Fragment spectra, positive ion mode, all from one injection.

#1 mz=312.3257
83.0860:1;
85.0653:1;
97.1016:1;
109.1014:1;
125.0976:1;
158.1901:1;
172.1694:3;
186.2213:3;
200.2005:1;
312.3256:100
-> Tentative composition C20H42NO+. It comes off at 285 s.
Assigned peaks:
- 312.3256 precursor
- 200.2005 C12H26NO+
- 186.2213 C12H28N+
- 172.1694 C10H22NO+
- 158.1901 C10H24N+
- 109.1014 C8H13+
- 97.1016 C7H13+
- 85.0653 C5H9O+
- 83.0860 C6H11+

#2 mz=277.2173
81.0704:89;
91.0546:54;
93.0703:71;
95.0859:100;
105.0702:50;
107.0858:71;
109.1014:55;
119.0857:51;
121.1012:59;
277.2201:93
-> C18H28O2, [M+H]+: FA 18:4 or an isomer (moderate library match). Class: fatty acid. It comes off at 291 s.
Assigned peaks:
- 119.0857 C9H11+
- 109.1014 C8H13+
- 107.0858 C8H11+
- 105.0702 C8H9+
- 95.0859 C7H11+
- 93.0703 C7H9+
- 91.0546 C7H7+
- 81.0704 C6H9+

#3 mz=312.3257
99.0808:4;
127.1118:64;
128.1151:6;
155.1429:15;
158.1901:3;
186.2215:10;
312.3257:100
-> Composition C20H42NO+; not identified further. It comes off at 296 s.
Assigned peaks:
- 312.3257 precursor
- 186.2215 C12H28N+
- 158.1901 C10H24N+
- 155.1429 C10H19O+
- 127.1118 C8H15O+
- 99.0808 C6H11O+

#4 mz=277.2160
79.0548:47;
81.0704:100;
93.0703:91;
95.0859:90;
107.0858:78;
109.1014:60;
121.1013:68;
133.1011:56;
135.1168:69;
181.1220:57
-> Level 3: C18H28O2 | [M+H]+ | FA 18:4 or isomer. (fatty acid). It comes off at 297 s.
Assigned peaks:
- 135.1168 C10H15+
- 133.1011 C10H13+
- 109.1014 C8H13+
- 107.0858 C8H11+
- 95.0859 C7H11+
- 93.0703 C7H9+
- 81.0704 C6H9+
- 79.0548 C6H7+

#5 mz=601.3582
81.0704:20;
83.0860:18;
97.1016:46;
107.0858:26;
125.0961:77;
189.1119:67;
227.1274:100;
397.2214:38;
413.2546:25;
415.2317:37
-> Composition C31H53O11+; not identified further. This ion alone may not settle the call. It comes off at 306 s.
Assigned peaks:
- 415.2317 C21H35O8+
- 413.2546 C22H37O7+
- 397.2214 C21H33O7+
- 227.1274 C12H19O4+
- 189.1119 C9H17O4+
- 107.0858 C8H11+
- 97.1016 C7H13+
- 83.0860 C6H11+
- 81.0704 C6H9+

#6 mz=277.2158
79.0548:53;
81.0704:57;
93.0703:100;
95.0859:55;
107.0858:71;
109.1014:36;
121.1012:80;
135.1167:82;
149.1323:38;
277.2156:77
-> Composition C18H29O2+; not identified further. It comes off at 307 s.
Assigned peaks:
- 277.2156 precursor
- 149.1323 C11H17+
- 135.1167 C10H15+
- 109.1014 C8H13+
- 107.0858 C8H11+
- 95.0859 C7H11+
- 93.0703 C7H9+
- 81.0704 C6H9+
- 79.0548 C6H7+

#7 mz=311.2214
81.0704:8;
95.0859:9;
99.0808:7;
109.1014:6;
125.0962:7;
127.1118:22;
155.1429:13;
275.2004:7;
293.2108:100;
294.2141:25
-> Composition C18H31O4+; not identified further. It comes off at 308 s.
Assigned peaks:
- 293.2108 C18H29O3+ (loss of H2O)
- 275.2004 C18H27O2+ (loss of 2 H2O)
- 155.1429 C10H19O+
- 127.1118 C8H15O+
- 109.1014 C8H13+
- 99.0808 C6H11O+
- 95.0859 C7H11+
- 81.0704 C6H9+

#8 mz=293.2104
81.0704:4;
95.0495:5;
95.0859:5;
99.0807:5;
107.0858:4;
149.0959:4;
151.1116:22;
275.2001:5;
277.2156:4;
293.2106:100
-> Composition C18H29O3+; not identified further. It comes off at 309 s.
Assigned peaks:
- 293.2106 precursor
- 275.2001 C18H27O2+ (loss of H2O)
- 151.1116 C10H15O+
- 107.0858 C8H11+
- 99.0807 C6H11O+
- 95.0859 C7H11+
- 95.0495 C6H7O+
- 81.0704 C6H9+

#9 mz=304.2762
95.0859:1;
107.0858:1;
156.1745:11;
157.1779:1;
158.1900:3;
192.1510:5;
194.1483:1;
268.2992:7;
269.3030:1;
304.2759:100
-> Composition C18H39ClN+; not identified further. Class: Organonitrogen compounds. It comes off at 309 s.
Assigned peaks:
- 304.2759 precursor
- 268.2992 C18H38N+ (loss of HCl)
- 192.1510 C10H23ClN+
- 158.1900 C10H24N+
- 156.1745 C10H22N+
Chance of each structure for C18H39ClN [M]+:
- CCCCCCCC[N+](C)(C)CCCCCCCCCl (in silico) 0.19
- not listed 0.81

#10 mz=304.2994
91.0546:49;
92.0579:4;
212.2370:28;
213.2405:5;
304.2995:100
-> Benzododecinium, CCCCCCCCCCCC[N+](C)(C)Cc1ccccc1 or a close isomer (C21H38N, [M]+). Class: Benzene and substituted derivatives. It comes off at 313 s.
Assigned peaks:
- 304.2995 precursor
- 212.2370 C14H30N+ (loss of C7H8)
- 91.0546 C7H7+
Chance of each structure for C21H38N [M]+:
- Benzododecinium, CCCCCCCCCCCC[N+](C)(C)Cc1ccccc1 0.97
- not listed 0.03

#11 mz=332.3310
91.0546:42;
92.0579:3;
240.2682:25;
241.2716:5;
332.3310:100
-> Benzyl-dimethyl-tetradecylammonium, CCCCCCCCCCCCCC[N+](C)(C)Cc1ccccc1 or a close isomer (C23H42N, [M]+). Class: Benzene and substituted derivatives. It comes off at 331 s.
Assigned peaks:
- 332.3310 precursor
- 240.2682 C16H34N+ (loss of C7H8)
- 91.0546 C7H7+
Chance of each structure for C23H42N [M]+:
- Benzyl-dimethyl-tetradecylammonium, CCCCCCCCCCCCCC[N+](C)(C)Cc1ccccc1 0.94
- not listed 0.06

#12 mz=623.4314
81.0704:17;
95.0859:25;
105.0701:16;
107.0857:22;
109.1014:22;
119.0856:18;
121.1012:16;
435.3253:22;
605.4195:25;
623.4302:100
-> Composition C39H59O6+; not identified further. It comes off at 331 s.
Assigned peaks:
- 623.4302 precursor
- 605.4195 C39H57O5+ (loss of H2O)
- 435.3253 C30H43O2+
- 119.0856 C9H11+
- 109.1014 C8H13+
- 107.0857 C8H11+
- 105.0701 C8H9+
- 95.0859 C7H11+
- 81.0704 C6H9+

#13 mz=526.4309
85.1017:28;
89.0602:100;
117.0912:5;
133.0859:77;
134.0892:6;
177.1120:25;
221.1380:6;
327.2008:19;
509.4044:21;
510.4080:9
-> Ion C27H60NO8+, likely [M+NH4]+ of C27H56O8; structure open. Class: Organooxygen compounds. It comes off at 332 s.
Assigned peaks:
- 509.4044 C27H57O8+ (loss of NH3)
- 327.2008 C14H31O8+
- 117.0912 C6H13O2+
- 85.1017 C6H13+
Chance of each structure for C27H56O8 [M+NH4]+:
- CCCCCCCCCCCCCOCCOCCOCCOCCOCCOCCOCCO 0.19
- CCCCCCCCCCCC(C)OCCOCCOCCOCCOCCOCCOCCO (in silico) 0.10
- not listed 0.71

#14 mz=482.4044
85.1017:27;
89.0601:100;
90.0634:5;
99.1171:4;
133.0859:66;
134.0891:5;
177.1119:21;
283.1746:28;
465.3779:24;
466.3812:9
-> Ion C25H56NO7+, likely [M+NH4]+ of C25H52O7; structure open. Class: Organooxygen compounds. It comes off at 333 s.
Assigned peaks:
- 465.3779 C25H53O7+ (loss of NH3)
- 283.1746 C12H27O7+
- 99.1171 C7H15+
- 85.1017 C6H13+
Chance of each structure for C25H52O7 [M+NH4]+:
- CCCCCCCCCCCCCOCCOCCOCCOCCOCCOCCO 0.30
- CC(C)CCCCCCCCCCOCCOCCOCCOCCOCCOCCO 0.09
- not listed 0.61

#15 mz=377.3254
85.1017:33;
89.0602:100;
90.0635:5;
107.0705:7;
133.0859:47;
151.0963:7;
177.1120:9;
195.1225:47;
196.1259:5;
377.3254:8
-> Composition C21H45O5+; not identified further. Class: Organooxygen compounds. It comes off at 335 s.
Assigned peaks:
- 377.3254 precursor
- 195.1225 C8H19O5+
- 151.0963 C6H15O4+
- 107.0705 C4H11O3+
- 85.1017 C6H13+

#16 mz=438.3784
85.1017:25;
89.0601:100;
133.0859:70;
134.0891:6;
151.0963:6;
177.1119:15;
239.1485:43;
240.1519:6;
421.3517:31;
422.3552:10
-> Ion C23H52NO6+, likely [M+NH4]+ of C23H48O6; structure open. Class: Organooxygen compounds. It comes off at 335 s.
Assigned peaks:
- 421.3517 C23H49O6+ (loss of NH3)
- 239.1485 C10H23O6+
- 151.0963 C6H15O4+
- 85.1017 C6H13+
Chance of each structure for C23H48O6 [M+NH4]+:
- 2-[2-[2-[2-(2-tridecoxyethoxy)ethoxy]ethoxy]ethoxy]ethanol, CCCCCCCCCCCCCOCCOCCOCCOCCOCCO 0.30
- not listed 0.70

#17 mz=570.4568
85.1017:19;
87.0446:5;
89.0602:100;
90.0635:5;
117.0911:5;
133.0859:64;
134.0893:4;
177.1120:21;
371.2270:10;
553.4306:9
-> Level 3: related to the [M+NH4]+ ion of Polidocanol, CCCCCCCCCCCCOCCOCCOCCOCCOCCOCCOCCOCCOCCO, with -CH2O (-30.0106 Da). That gives C29H60O9 ([M+NH4]+). The link is tentative. It comes off at 337 s.
Assigned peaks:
- 553.4306 C29H61O9+ (loss of NH3)
- 371.2270 C16H35O9+
- 177.1120 C8H17O4+
- 133.0859 C6H13O3+
- 117.0911 C6H13O2+
- 89.0602 C4H9O2+
- 87.0446 C4H7O2+
- 85.1017 C6H13+

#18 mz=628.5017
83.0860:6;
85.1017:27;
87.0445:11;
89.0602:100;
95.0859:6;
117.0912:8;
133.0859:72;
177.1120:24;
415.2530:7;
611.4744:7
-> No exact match. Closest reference: Polidocanol, CCCCCCCCCCCCOCCOCCOCCOCCOCCOCCOCCOCCOCCO ([M+NH4]+ 600.4681), shifted by +28.0313 (+C2H4). Likely C32H66O10, observed as [M+NH4]+. Reads as C2H4 more (chain two carbons longer, or two methyls). The formula is firmer than the structure. It comes off at 338 s.
Assigned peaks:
- 611.4744 C32H67O10+ (loss of NH3)
- 415.2530 C18H39O10+
- 177.1120 C8H17O4+
- 133.0859 C6H13O3+
- 117.0912 C6H13O2+
- 89.0602 C4H9O2+
- 87.0445 C4H7O2+
- 85.1017 C6H13+
- 83.0860 C6H11+

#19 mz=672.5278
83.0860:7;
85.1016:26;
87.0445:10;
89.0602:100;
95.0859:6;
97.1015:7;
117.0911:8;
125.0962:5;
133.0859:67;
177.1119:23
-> Ion C34H74NO11+, likely [M+NH4]+ of C34H70O11; structure open. Class: Organooxygen compounds. It comes off at 338 s.
Assigned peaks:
- 177.1119 C8H17O4+
- 133.0859 C6H13O3+
- 117.0911 C6H13O2+
- 97.1015 C7H13+
- 95.0859 C7H11+
- 89.0602 C4H9O2+
- 87.0445 C4H7O2+
- 85.1016 C6H13+
- 83.0860 C6H11+
Chance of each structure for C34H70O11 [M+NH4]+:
- CCCCCCCCCCCCCCOCCOCCOCCOCCOCCOCCOCCOCCOCCOCCO 0.50
- not listed 0.50

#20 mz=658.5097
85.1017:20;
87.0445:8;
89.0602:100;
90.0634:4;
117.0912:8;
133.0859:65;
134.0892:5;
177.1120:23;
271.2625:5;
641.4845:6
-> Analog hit: Polidocanol | CCCCCCCCCCCCOCCOCCOCCOCCOCCOCCOCCOCCOCCO | [M+NH4]+ | delta +58.0419 | +C3H6O. That gives C33H68O11 ([M+NH4]+). The scaffold is a hypothesis. It comes off at 340 s.
Assigned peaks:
- 641.4845 C33H69O11+ (loss of NH3)
- 271.2625 C17H35O2+
- 177.1120 C8H17O4+
- 133.0859 C6H13O3+
- 117.0912 C6H13O2+
- 89.0602 C4H9O2+
- 87.0445 C4H7O2+
- 85.1017 C6H13+

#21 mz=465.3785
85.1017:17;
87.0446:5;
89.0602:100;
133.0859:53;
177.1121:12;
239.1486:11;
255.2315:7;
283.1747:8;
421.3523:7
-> Ion C25H53O7+, likely [M+H]+ of C25H52O7; structure open. Class: Organooxygen compounds. It comes off at 340 s.
Assigned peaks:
- 421.3523 C23H49O6+ (loss of C2H4O)
- 283.1747 C12H27O7+
- 255.2315 C16H31O2+
- 239.1486 C10H23O6+
- 87.0446 C4H7O2+
- 85.1017 C6H13+
Chance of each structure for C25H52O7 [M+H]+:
- CCCCCCCCCCCCCOCCOCCOCCOCCOCCOCCO 0.30
- CC(C)CCCCCCCCCCOCCOCCOCCOCCOCCOCCO 0.05
- not listed 0.65

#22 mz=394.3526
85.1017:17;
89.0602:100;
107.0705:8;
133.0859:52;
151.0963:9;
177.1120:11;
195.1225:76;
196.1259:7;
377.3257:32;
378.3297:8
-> Ion C21H48NO5+, likely [M+NH4]+ of C21H44O5; structure open. Class: Organooxygen compounds. It comes off at 341 s.
Assigned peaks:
- 377.3257 C21H45O5+ (loss of NH3)
- 195.1225 C8H19O5+
- 151.0963 C6H15O4+
- 107.0705 C4H11O3+
- 85.1017 C6H13+
Chance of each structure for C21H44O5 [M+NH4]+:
- 2-[2-[2-(2-tridecoxyethoxy)ethoxy]ethoxy]ethanol, CCCCCCCCCCCCCOCCOCCOCCOCCO 0.30
- 2-[2-[2-[2-(11-methyldodecoxy)ethoxy]ethoxy]ethoxy]ethanol, CC(C)CCCCCCCCCCOCCOCCOCCOCCO 0.05
- not listed 0.65

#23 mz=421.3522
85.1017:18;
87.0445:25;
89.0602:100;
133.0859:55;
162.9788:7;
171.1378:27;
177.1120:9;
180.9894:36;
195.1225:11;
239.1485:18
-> Ion C23H49O6+, likely [M+H]+ of C23H48O6; structure open. Class: Organooxygen compounds. It comes off at 341 s.
Assigned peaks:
- 239.1485 C10H23O6+
- 195.1225 C8H19O5+
- 171.1378 C10H19O2+
- 87.0445 C4H7O2+
- 85.1017 C6H13+
Chance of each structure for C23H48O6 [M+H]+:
- 2-[2-[2-[2-(2-tridecoxyethoxy)ethoxy]ethoxy]ethoxy]ethanol, CCCCCCCCCCCCCOCCOCCOCCOCCOCCO 0.30
- not listed 0.70

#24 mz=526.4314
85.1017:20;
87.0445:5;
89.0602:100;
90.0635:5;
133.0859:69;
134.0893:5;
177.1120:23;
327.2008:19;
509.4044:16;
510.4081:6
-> Ion C27H60NO8+, likely [M+NH4]+ of C27H56O8; structure open. Class: Organooxygen compounds. It comes off at 342 s.
Assigned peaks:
- 509.4044 C27H57O8+ (loss of NH3)
- 327.2008 C14H31O8+
- 87.0445 C4H7O2+
- 85.1017 C6H13+
Chance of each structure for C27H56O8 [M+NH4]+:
- CCCCCCCCCCCCCOCCOCCOCCOCCOCCOCCOCCO 0.19
- CCCCCCCCCCCC(C)OCCOCCOCCOCCOCCOCCOCCO (in silico) 0.10
- not listed 0.71

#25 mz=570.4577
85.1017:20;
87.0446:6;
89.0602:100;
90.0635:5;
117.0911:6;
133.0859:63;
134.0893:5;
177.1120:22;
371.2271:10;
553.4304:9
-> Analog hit: Polidocanol | CCCCCCCCCCCCOCCOCCOCCOCCOCCOCCOCCOCCOCCO | [M+NH4]+ | delta -30.0106 | -CH2O. Formula C29H60O9, [M+NH4]+. The scaffold is a hypothesis. It comes off at 343 s.
Assigned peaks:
- 553.4304 C29H61O9+ (loss of NH3)
- 371.2271 C16H35O9+
- 177.1120 C8H17O4+
- 133.0859 C6H13O3+
- 117.0911 C6H13O2+
- 89.0602 C4H9O2+
- 87.0446 C4H7O2+
- 85.1017 C6H13+

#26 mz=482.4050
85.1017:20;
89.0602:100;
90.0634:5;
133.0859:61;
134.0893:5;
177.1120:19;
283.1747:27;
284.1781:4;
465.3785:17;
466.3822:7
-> Ion C25H56NO7+, likely [M+NH4]+ of C25H52O7; structure open. Class: Organooxygen compounds. It comes off at 344 s.
Assigned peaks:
- 465.3785 C25H53O7+ (loss of NH3)
- 283.1747 C12H27O7+
- 85.1017 C6H13+
Chance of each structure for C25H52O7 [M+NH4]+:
- CCCCCCCCCCCCCOCCOCCOCCOCCOCCOCCO 0.30
- CC(C)CCCCCCCCCCOCCOCCOCCOCCOCCOCCO 0.09
- not listed 0.61

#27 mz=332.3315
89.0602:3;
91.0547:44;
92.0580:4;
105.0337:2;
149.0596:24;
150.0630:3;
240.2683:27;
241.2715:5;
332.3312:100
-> Composition C23H42N+; not identified further. Class: Benzene and substituted derivatives. It comes off at 347 s.
Assigned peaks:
- 332.3312 precursor
- 240.2683 C16H34N+ (loss of C7H8)
- 91.0547 C7H7+

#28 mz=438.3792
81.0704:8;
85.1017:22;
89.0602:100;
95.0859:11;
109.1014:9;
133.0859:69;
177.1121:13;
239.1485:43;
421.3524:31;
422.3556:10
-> Ion C23H52NO6+, likely [M+NH4]+ of C23H48O6; structure open. Class: Organooxygen compounds. It comes off at 347 s.
Assigned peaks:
- 421.3524 C23H49O6+ (loss of NH3)
- 239.1485 C10H23O6+
- 109.1014 C8H13+
- 95.0859 C7H11+
- 85.1017 C6H13+
- 81.0704 C6H9+
Chance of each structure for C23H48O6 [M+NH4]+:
- 2-[2-[2-[2-(2-tridecoxyethoxy)ethoxy]ethoxy]ethoxy]ethanol, CCCCCCCCCCCCCOCCOCCOCCOCCOCCO 0.30
- not listed 0.70

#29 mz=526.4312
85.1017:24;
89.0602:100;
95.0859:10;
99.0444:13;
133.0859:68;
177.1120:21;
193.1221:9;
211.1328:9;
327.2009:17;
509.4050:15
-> Ion C27H60NO8+, likely [M+NH4]+ of C27H56O8; structure open. Class: Organooxygen compounds. It comes off at 348 s.
Assigned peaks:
- 509.4050 C27H57O8+ (loss of NH3)
- 327.2009 C14H31O8+
- 211.1328 C12H19O3+
- 193.1221 C12H17O2+
- 99.0444 C5H7O2+
- 95.0859 C7H11+
- 85.1017 C6H13+
Chance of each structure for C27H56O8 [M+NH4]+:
- CCCCCCCCCCCCCOCCOCCOCCOCCOCCOCCOCCO 0.30
- CC(C)CCCCCCCCCCOCCOCCOCCOCCOCCOCCOCCO 0.16
- not listed 0.54

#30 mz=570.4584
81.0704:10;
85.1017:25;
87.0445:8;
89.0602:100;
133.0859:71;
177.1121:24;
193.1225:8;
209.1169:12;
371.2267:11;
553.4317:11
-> Ion C29H64NO9+, likely [M+NH4]+ of C29H60O9; structure open. Class: Organooxygen compounds. It comes off at 348 s.
Assigned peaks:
- 553.4317 C29H61O9+ (loss of NH3)
- 371.2267 C16H35O9+
- 209.1169 C12H17O3+
- 193.1225 C12H17O2+
- 177.1121 C8H17O4+
- 133.0859 C6H13O3+
- 89.0602 C4H9O2+
- 87.0445 C4H7O2+
- 85.1017 C6H13+
- 81.0704 C6H9+
Chance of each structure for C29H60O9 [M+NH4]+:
- CCCCCCCCCCCCCOCCOCCOCCOCCOCCOCCOCCOCCO 0.30
- CC(C)CCCCCCCCCCOCCOCCOCCOCCOCCOCCOCCOCCO 0.07
- not listed 0.63

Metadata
Listed for the study as a whole: Homo sapiens, environmental samples
Mass spectrometer: Orbitrap (Q-Exactive)
Study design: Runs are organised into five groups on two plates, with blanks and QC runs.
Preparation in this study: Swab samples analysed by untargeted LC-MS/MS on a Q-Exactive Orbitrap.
Material: swab
